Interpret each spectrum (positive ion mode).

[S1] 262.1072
244.097 999 C14H14NO3+ (loss of H2O)
262.105 310 precursor
226.086 153 C14H12NO2+ (loss of 2 H2O)
216.101 125
121.065 118 C8H9O+
140.071 98 C7H10NO2+
198.091 82 C13H12NO+ (loss of CH2O2 + H2O)
183.068 72
146.060 62 C9H8NO+
188.070 61 C11H10NO2+ (loss of C3H6O2)
91.055 56 C7H7+
120.081 52 C8H10N+
121.029 51 C7H5O2+
118.065 50 C8H8N+
130.065 50 C9H8N+
70.066 49 C4H8N+
246.095 48
251.094 46
105.070 45 C8H9+
188.106 42
174.091 40
107.049 40
220.091 40
184.076 37
244.137 34
202.087 34
86.097 34
163.075 31
-> Ion C14H16NO4+, likely [M+H]+ of C14H15NO4; structure open. Estimated probability 0.91. It comes off at 557 s.

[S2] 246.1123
120.081 999 C8H10N+
229.105 994
122.068 667
121.065 588 C8H9O+
201.110 445
174.128 398 C12H16N+ (loss of C2O3)
72.081 334 C4H10N+
219.149 217
91.055 132 C7H7+
202.122 86 C13H16NO+ (loss of CO2)
93.070 85 C7H9+
189.111 78
107.049 75 C7H7O+
105.070 64 C8H9+
80.050 64 C5H6N+
134.068 64
100.076 57 C5H10NO+
108.053 53
94.074 53
133.065 52 C9H9O+
103.055 52 C8H7+
183.044 47 C12H7O2+ (loss of C2H9NO)
104.058 38
95.050 35
219.120 35
200.107 34
81.053 34
94.066 33
-> Composition C14H16NO3+; not identified further. Estimated probability 0.91. It comes off at 557 s.

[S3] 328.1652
328.166 999 precursor
250.134 517 C16H16N3+ (loss of C2H6O3)
236.118 348 C15H14N3+ (loss of C3H8O3)
310.155 316 C18H20N3O2+ (loss of H2O)
292.144 235 C18H18N3O+ (loss of 2 H2O)
185.071 172 C11H9N2O+
264.150 124 C17H18N3+ (loss of CH2O2 + H2O)
238.134 99 C15H16N3+ (loss of C3H6O3)
213.066 90 C12H9N2O2+
237.126 75 C15H15N3+•
121.065 63 C8H9O+
105.070 55 C8H9+
167.060 41 C11H7N2+
177.055 38 C10H9O3+
262.134 35 C17H16N3+ (loss of CH6O3)
130.065 33 C9H8N+
264.077 32
223.110 27
282.084 27
145.028 24 C9H5O2+
226.163 23
234.102 23 C15H12N3+ (loss of C3H10O3)
183.092 23 C12H11N2+
266.129 22 C16H16N3O+ (loss of C2H6O2)
280.144 22 C17H18N3O+ (loss of CH4O2)
141.057 21
214.069 21
91.055 21 C7H7+
-> Tentative composition C18H22N3O3+. Estimated probability 0.65. It comes off at 565 s.

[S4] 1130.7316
374.353 999 C24H44N3+
95.086 861 C7H11+
81.070 462 C6H9+
107.086 395 C8H11+
93.070 353 C7H9+
109.102 344 C8H13+
79.055 261 C6H7+
105.070 250 C8H9+
100.087 202 C4H10N3+
119.086 196 C9H11+
95.049 188 C6H7O+
121.101 176 C9H13+
91.055 171 C7H7+
1130.733 163 precursor
81.034 161 C5H5O+
196.181 148 C11H22N3+
87.080 131 C5H11O+
135.117 127 C10H15+
123.117 120 C9H15+
133.101 113 C10H13+
128.119 104 C6H14N3+
83.086 100 C6H11+
109.065 93 C7H9O+
83.050 90 C5H7O+
145.101 86 C11H13+
97.065 81 C6H9O+
74.072 81
357.327 78 C24H41N2+
-> Ion C58H104N3O18+, likely [M+H]+ of C58H103N3O18; structure open. Class: Macrolides and analogues. Estimated probability 0.96. It comes off at 566 s.

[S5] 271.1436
271.144 999 precursor
223.123 370 C15H15N2+ (loss of CH4O2)
211.123 186 C14H15N2+ (loss of C2H4O2)
253.133 162 C16H17N2O+ (loss of H2O)
212.131 117 C14H16N2+•
225.139 115 C15H17N2+ (loss of CH2O2)
253.097 111
241.133 68 C15H17N2O+ (loss of CH2O)
199.123 64 C13H15N2+ (loss of C3H4O2)
105.070 58 C8H9+
91.055 55 C7H7+
240.125 50 C15H16N2O+•
235.123 41 C16H15N2+ (loss of 2 H2O)
226.105 41
145.076 39 C9H9N2+
84.081 34 C5H10N+
147.092 34 C9H11N2+
135.092 33 C8H11N2+
225.102 33 C14H13N2O+ (loss of C2H6O)
88.022 31
134.084 31
230.248 29
85.102 28 C6H13+
240.232 27
106.066 26 C7H8N+
229.098 26 C13H13N2O2+ (loss of C3H6)
95.086 26 C7H11+
121.065 25 C8H9O+
-> Tentative composition C16H19N2O2+. Estimated probability 0.60. It comes off at 567 s.

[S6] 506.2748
152.034 999 C7H6NO3+
236.092 552 C12H14NO4+
107.086 355 C8H11+
192.102 249 C11H14NO2+
95.086 195 C7H11+
124.040 193 C6H6NO2+
208.096 186 C11H14NO3+
268.118 173 C13H18NO5+
93.070 160 C7H9+
154.050 159 C7H8NO3+
178.086 153 C10H12NO2+
189.128 126 C13H17O+
246.112 123 C14H16NO3+
192.065 121 C10H10NO3+
190.086 120 C11H12NO2+
218.081 120 C12H12NO3+
105.070 114 C8H9+
161.133 114 C12H17+
119.086 114 C9H11+
133.101 109 C10H13+
238.107 107 C12H16NO4+
424.211 107 C25H30NO5+ (loss of C2H10O3)
111.081 106 C7H11O+
206.081 103 C11H12NO3+
95.050 98 C6H7O+
442.222 93 C25H32NO6+ (loss of C2H8O2)
81.071 93 C6H9+
120.081 88 C8H10N+
-> Ion C27H40NO8+, likely [M+H]+ of C27H39NO8; structure open. Estimated probability 0.97. It comes off at 568 s.
Possible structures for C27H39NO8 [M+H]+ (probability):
COC1CCC=C(C)C(=O)NC2=CC(=O)C(O)=C(CC(C)CC(OC)C(O)C(C)C=C(C)C1O)C2=O (in silico) 0.12
none of these 0.88

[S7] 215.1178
121.065 999 C8H9O+ (loss of C5H6N2)
107.049 133 C7H7O+
108.053 128
109.077 111
110.080 105
188.107 91 C12H14NO+ (loss of HCN)
93.070 86 C7H9+
108.069 78
91.055 56 C7H7+
174.103 54
188.120 53
198.091 51 C13H12NO+ (loss of NH3)
103.055 44 C8H7+
105.070 43 C8H9+
188.071 29
109.071 28
198.055 27
170.097 26
170.060 25
139.086 24
175.086 24
95.050 21
105.034 20
-> Ion C13H15N2O+, likely [M+H]+ of C13H14N2O; structure open. Estimated probability 0.91. It comes off at 569 s.
Possible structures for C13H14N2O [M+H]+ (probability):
N-[(4-methoxyphenyl)methyl]pyridin-2-amine, COc1ccc(CNc2ccccn2)cc1 0.15
none of these 0.85

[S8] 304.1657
211.108 999 C10H15N2O3+ (loss of C6H7N)
141.102 789 C7H13N2O+
136.062 326
304.169 323 precursor
85.040 210 C3H5N2O+
113.108 198 C6H13N2+
169.097 168 C8H13N2O2+
263.165 164
120.081 150 C8H10N+
86.097 144 C5H12N+
174.055 140 C10H8NO2+
94.066 89 C6H8N+
146.060 82 C9H8NO+
122.081 75 C4H12NO3+
105.070 74 C8H9+
96.081 71 C6H10N+
258.113 67 C15H16NO3+ (loss of CH6N2)
121.084 65
91.055 64 C7H7+
286.144 58
263.125 54
95.049 52 C6H7O+
121.065 51 C8H9O+
81.034 49 C5H5O+
113.035 44 C4H5N2O2+
286.107 44
241.087 41
74.061 40 C3H8NO+
-> Ion C16H22N3O3+, likely [M+H]+ of C16H21N3O3; structure open. Class: Carboxylic acids and derivatives. Estimated probability 0.93. It comes off at 570 s.
Possible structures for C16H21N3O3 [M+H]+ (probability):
CC(C)CC1NC(=O)C(CC(=O)Nc2ccccc2)NC1=O (in silico) 0.16
none of these 0.84

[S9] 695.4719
107.086 999 C8H11+
125.096 690 C8H13O+
129.091 674 C7H13O2+
95.086 659 C7H11+
153.091 656 C9H13O2+
133.101 580 C10H13+
123.081 539 C8H11O+
169.122 531 C10H17O2+
121.101 499 C9H13+
123.117 487 C9H15+
109.101 467 C8H13+
81.071 426 C6H9+
151.112 400 C10H15O+
93.070 371 C7H9+
677.465 341 C39H65O9+ (loss of H2O)
481.352 327 C28H49O6+
85.065 324 C5H9O+
119.086 305 C9H11+
171.102 297 C9H15O3+
159.117 294 C12H15+
105.070 281 C8H9+
135.080 275 C9H11O+
111.081 236 C7H11O+
109.065 227 C7H9O+
83.086 209 C6H11+
71.050 202 C4H7O+
267.195 198
139.112 196 C9H15O+
-> Tentative composition C39H67O10+. Estimated probability 0.79. It comes off at 571 s.
Possible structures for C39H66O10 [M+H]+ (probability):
CC1CC(C)C(O)(CO)OC1C1CC(C)C(C2(C)CCC(C3(C)CC(C)C4(OC(CC5CCC(C)C(C(C)C(=O)O)O5)CCC4C)O3)O2)O1 0.06
COC1CC(CC2CCC(C)C(C(C)C(=O)O)O2)OC2(OC(C)(C3CCC(C)(C4OC(C5OC(O)C(C)CC5C)CC4C)O3)CC2C)C1C 0.05
CC(=CC(C)C(=O)O)CCC(O)CC1CC(O)C(C)C2(O1)OC(C)(C1CCC(C)(C3OC(C4OC(CO)C(C)CC4C)CC3C)O1)CC2C 0.04
none of these 0.85

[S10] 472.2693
159.117 999 C12H15+
107.086 949 C8H11+
172.088 763 C12H12O+•
187.112 689 C13H15O+
131.086 346 C10H11+
404.222 342 C26H30NO3+ (loss of CH8O3)
230.081 276 C13H12NO3+
422.232 248 C26H32NO4+ (loss of CH6O2)
105.070 242 C8H9+
286.144 236 C17H20NO3+
91.055 210 C7H7+
144.093 198 C11H12+•
201.091 196 C13H13O2+
110.060 191 C6H8NO+
298.143 171 C18H20NO3+
96.045 163 C5H6NO+
204.138 162 C13H18NO+
119.086 162 C9H11+
169.101 158 C13H13+
117.070 154 C9H9+
93.070 146 C7H9+
176.070 145 C10H10NO2+
232.097 138 C13H14NO3+
173.096 135 C12H13O+
202.123 133 C13H16NO+
129.070 131 C10H9+
296.128 131 C18H18NO3+
79.055 131 C6H7+
-> Composition C27H38NO6+; not identified further. Estimated probability 0.97. It comes off at 572 s.

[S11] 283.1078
283.108 999 precursor
265.097 439 C16H13N2O2+ (loss of H2O)
222.079 427 C14H10N2O+•
185.071 343 C11H9N2O+ (loss of C5H6O2)
235.087 272 C15H11N2O+ (loss of CH4O2)
223.087 269 C14H11N2O+ (loss of C2H4O2)
121.065 188 C8H9O+
247.087 121 C16H11N2O+ (loss of 2 H2O)
206.084 97 C14H10N2+•
265.182 95
207.092 92 C14H11N2+ (loss of C2H4O3)
86.097 88
237.103 84 C15H13N2O+ (loss of CH2O2)
211.087 81 C13H11N2O+ (loss of C3H4O2)
255.065 78
120.081 76 C8H10N+
219.092 63 C15H11N2+ (loss of CH2O2 + H2O)
253.097 61 C15H13N2O2+ (loss of CH2O)
169.076 58 C11H9N2+
91.055 57 C7H7+
183.055 54 C11H7N2O+
167.060 53 C11H7N2+
105.070 51 C8H9+
93.070 49 C7H9+
95.086 48
81.071 47 C6H9+
72.082 45
144.045 45 C9H6NO+
-> Ion C16H15N2O3+, likely [M+H]+ of C16H14N2O3; structure open. Estimated probability 0.84. It comes off at 581 s.
Possible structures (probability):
O=C(CO)CCC(=O)c1nccc2c1[nH]c1ccccc12 as [M+H]+ (in silico) 0.13
3,4,5-trihydroxy-1-(9H-pyrido[3,4-b]indol-1-yl)pentan-1-one, O=C(CC(O)C(O)CO)c1nccc2c1[nH]c1ccccc12 as [M+H-H2O]+ 0.07
OCC(O)C1C=C(O)c2nccc3c4ccccc4n1c23 as [M+H]+ (in silico) 0.03
none of these 0.77

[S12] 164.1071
136.112 999 C9H14N+ (loss of CO)
164.107 370 precursor
94.066 84 C6H8N+ (loss of C4H6O)
122.097 81 C8H12N+ (loss of C2H2O)
108.081 43 C7H10N+ (loss of C3H4O)
105.070 23
113.964 20
-> Composition C10H14NO+; not identified further. Estimated probability 1.00. It comes off at 583 s.

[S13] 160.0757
120.081 999
144.081 682
120.045 408 C7H6NO+ (loss of C3H4)
134.060 381 C8H8NO+ (loss of C2H2)
118.065 336 C8H8N+ (loss of C2H2O)
134.096 264
106.066 236 C7H8N+ (loss of C3H2O)
133.052 186 C8H7NO+•
117.070 166 C9H9+ (loss of HNCO)
91.055 151 C7H7+ (loss of C3H3NO)
95.013 131
145.065 120
116.050 92 C8H6N+ (loss of C2H4O)
116.058 92
84.081 91
144.044 86 C9H6NO+ (loss of CH4)
147.068 80
106.074 65
134.069 58
120.056 52
79.055 51 C6H7+ (loss of C4H3NO)
105.034 50 C7H5O+ (loss of C3H5N)
103.055 40
115.054 35
105.071 34
106.037 31
119.086 27
92.050 25
-> Composition C10H10NO+; not identified further. Estimated probability 0.98. It comes off at 584 s.

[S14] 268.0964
81.034 999 C5H5O+
250.086 939 C16H12NO2+ (loss of H2O)
222.091 564 C15H12NO+ (loss of CH2O2)
194.096 447 C14H12N+ (loss of C2H2O3)
155.081 289
223.144 180
268.099 165 precursor
180.081 108 C13H10N+ (loss of C3H4O3)
136.062 108
204.081 98 C15H10N+ (loss of CH2O2 + H2O)
167.085 86 C13H11+
193.089 78
156.044 65 C10H6NO+
130.065 62 C9H8N+
144.044 42 C9H6NO+
192.081 37
154.065 32
207.067 27
165.070 25
221.083 24
168.081 22
177.070 22
128.049 21
-> Ion C16H14NO3+, likely [M+H]+ of C16H13NO3; structure open. Estimated probability 0.90. It comes off at 586 s.

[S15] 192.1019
192.102 999 precursor
164.070 568 C9H10NO2+ (loss of C2H4)
174.037 158
150.091 102 C9H12NO+ (loss of C2H2O)
174.091 93 C11H12NO+ (loss of H2O)
105.070 79 C8H9+ (loss of C3H5NO2)
164.107 66 C10H14NO+ (loss of CO)
146.060 55 C9H8NO+ (loss of C2H6O)
146.096 51 C10H12N+ (loss of CH2O2)
132.081 49 C9H10N+ (loss of C2H4O2)
108.081 49 C7H10N+ (loss of C4H4O2)
120.081 46 C8H10N+ (loss of C3H4O2)
174.055 43
136.076 42 C8H10NO+ (loss of C3H4O)
70.996 31
150.055 30 C8H8NO2+ (loss of C3H6)
174.136 24
91.055 21
136.039 19
122.060 17
104.050 15
122.097 15
118.065 14
94.066 14
-> Composition C11H14NO2+; not identified further. Estimated probability 1.00. It comes off at 587 s.

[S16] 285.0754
151.039 999 C8H7O3+
257.081 603 C15H13O4+ (loss of CO)
285.076 399 precursor
107.050 267 C7H7O+
152.047 258 C8H8O3+•
133.029 244 C8H5O2+
255.065 242 C15H11O4+ (loss of CH2O)
172.133 172
199.075 130 C13H11O2+ (loss of C3H2O3)
91.055 106 C7H7+
112.040 97
158.060 90
105.070 82 C8H9+
267.114 82
174.022 80
239.083 75
70.066 75
107.086 72
130.065 70
105.034 61 C7H5O+
95.086 60
79.055 59 C6H7+
95.050 55 C6H7O+
121.065 54 C8H9O+
215.064 54
86.097 52
267.147 52
119.085 48
-> Composition C16H13O5+; not identified further. Estimated probability 0.98. It comes off at 587 s.

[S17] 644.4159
84.081 999 C5H10N+
130.086 857 C6H12NO2+
324.144 472 C16H22NO6+
203.179 395 C15H23+
95.086 341 C7H11+
159.117 331 C12H15+
93.070 327 C7H9+
161.132 315 C12H17+
133.101 300 C10H13+
128.071 280 C6H10NO2+
187.112 272 C13H15O+
121.101 270 C9H13+
81.070 247 C6H9+
147.117 245 C11H15+
229.195 243 C17H25+
119.086 229 C9H11+
107.086 215 C8H11+
344.185 213
185.081 211 C9H13O4+
123.117 196 C9H15+
105.070 187 C8H9+
109.101 185 C8H13+
250.144 183 C14H20NO3+
590.382 174 C34H54O8+•
135.117 169 C10H15+
336.181 165 C18H26NO5+
215.179 164 C16H23+
173.132 161 C13H17+
-> Composition C37H58NO8+; not identified further. Estimated probability 0.98. It comes off at 588 s.

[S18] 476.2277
476.226 999 precursor
81.070 185 C6H9+
95.086 182 C7H11+
414.227 163
458.217 144 C25H32NO7+ (loss of H2O)
208.024 121 C9H6NO5+
236.019 116 C10H6NO6+
109.101 106 C8H13+
137.133 92 C10H17+
204.029 90 C10H6NO4+
105.070 87 C8H9+
209.032 80 C9H7NO5+•
123.117 74 C9H15+
121.101 71 C9H13+
191.180 69 C14H23+
391.230 66
254.029 65
220.023 63
206.045 63 C10H8NO4+
107.086 62 C8H11+
93.070 59 C7H9+
86.097 57 C5H12N+
135.117 55 C10H15+
164.070 53
440.205 50
70.066 50 C4H8N+
136.062 49
396.217 49 C24H30NO4+ (loss of CH4O4)
-> Ion C25H34NO8+; neutral C25H33NO8, RDBE 10; structure open. It comes off at 592 s.

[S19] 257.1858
257.186 999 precursor
95.086 968 C7H11+
212.164 923 C12H22NO2+ (loss of CH3NO)
239.118 799
151.148 480 C11H19+
109.101 371 C8H13+
211.123 299
81.070 295 C6H9+
169.159 193 C11H21O+ (loss of C2H4N2O2)
97.102 170 C7H13+
194.154 160 C12H20NO+ (loss of CH5NO2)
133.076 129 C8H9N2+
196.170 103 C12H22NO+ (loss of CH3NO2)
83.086 84 C6H11+
197.108 72
105.070 69 C8H9+
186.185 67 C11H24NO+ (loss of C2HNO2)
168.138 65 C10H18NO+ (loss of C3H7NO2)
91.055 58 C7H7+
71.050 57 C4H7O+
85.065 57 C5H9O+
196.099 50
195.092 49
73.065 43 C4H9O+
161.059 42
129.070 42 C10H9+
84.081 37
111.117 34
-> Ion C13H25N2O3+, likely [M+H]+ of C13H24N2O3; structure open. Estimated probability 0.93. It comes off at 592 s.

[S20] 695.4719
107.086 999 C8H11+
125.096 741 C8H13O+
129.091 690 C7H13O2+
153.091 648 C9H13O2+
169.122 595 C10H17O2+
123.117 570 C9H15+
123.081 563 C8H11O+
95.086 560 C7H11+
133.101 502 C10H13+
121.101 491 C9H13+
109.102 484 C8H13+
151.112 458 C10H15O+
81.070 415 C6H9+
93.070 386 C7H9+
135.081 351 C9H11O+
481.352 316 C28H49O6+
677.462 297 C39H65O9+ (loss of H2O)
119.086 296 C9H11+
85.065 274 C5H9O+
137.096 230 C9H13O+
105.070 228 C8H9+
267.196 228 C16H27O3+
171.102 221 C9H15O3+
159.117 203 C12H15+
97.065 196 C6H9O+
111.081 196 C7H11O+
147.117 194 C11H15+
109.065 187 C7H9O+
-> Tentative composition C39H67O10+. Estimated probability 0.79. It comes off at 594 s.
Possible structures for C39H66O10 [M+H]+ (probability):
CC1CC(C)C(O)(CO)OC1C1CC(C)C(C2(C)CCC(C3(C)CC(C)C4(OC(CC5CCC(C)C(C(C)C(=O)O)O5)CCC4C)O3)O2)O1 0.06
COC1CC(CC2CCC(C)C(C(C)C(=O)O)O2)OC2(OC(C)(C3CCC(C)(C4OC(C5OC(O)C(C)CC5C)CC4C)O3)CC2C)C1C 0.05
CC(=CC(C)C(=O)O)CCC(O)CC1CC(O)C(C)C2(O1)OC(C)(C1CCC(C)(C3OC(C4OC(CO)C(C)CC4C)CC3C)O1)CC2C 0.04
none of these 0.85

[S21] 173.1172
109.101 999 C8H13+ (loss of CH2O2 + H2O)
81.070 138 C6H9+ (loss of C3H8O3)
131.086 92
83.086 89 C6H11+ (loss of C3H6O3)
91.055 77 C7H7+ (loss of C2H10O3)
173.117 73 precursor
119.086 66 C9H11+ (loss of 3 H2O)
117.070 66
145.101 55
95.086 52 C7H11+ (loss of C2H6O3)
93.070 35
85.065 34
111.081 34
137.096 32
71.050 30
155.106 29
94.042 26
81.034 25
158.109 24
107.086 21
145.066 21
-> Composition C9H17O3+; not identified further. Estimated probability 1.00. It comes off at 596 s.

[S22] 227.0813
227.081 999 precursor
181.076 149 C12H9N2+ (loss of CH2O2)
209.071 120 C13H9N2O+ (loss of H2O)
157.076 76 C10H9N2+ (loss of C3H2O2)
185.071 44 C11H9N2O+ (loss of C2H2O)
154.065 20 C11H8N+ (loss of C2H3NO2)
182.060 15 C12H8NO+ (loss of CH3NO)
199.087 14 C12H11N2O+ (loss of CO)
86.097 13
155.060 6 C10H7N2+ (loss of C3H4O2)
156.068 6
-> Ion C13H11N2O2+, likely [M+H]+ of C13H10N2O2; structure open. Estimated probability 0.98. It comes off at 596 s.
Possible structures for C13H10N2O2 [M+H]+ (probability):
Sphecoline G, CC(=O)c1nc(O)cc2c1[nH]c1ccccc12 0.46
4-methyl-1,10-dihydro-1,10-phenanthroline-2,9-dione, Cc1cc(=O)[nH]c2c1ccc1ccc(=O)[nH]c12 0.07
C=C(O)c1c[nH]c2c(=O)[nH]c3ccccc3c12 0.03
CC(=O)c1cc(=O)[nH]c2[nH]c3ccccc3c12 (in silico) 0.03
none of these 0.41

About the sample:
Instrument: Q Exactive
Run type: medium control
Extract: methanol
Medium: YMS
Project: Comparative genomics metabolomics analysis of Streptomyces species
Keywords: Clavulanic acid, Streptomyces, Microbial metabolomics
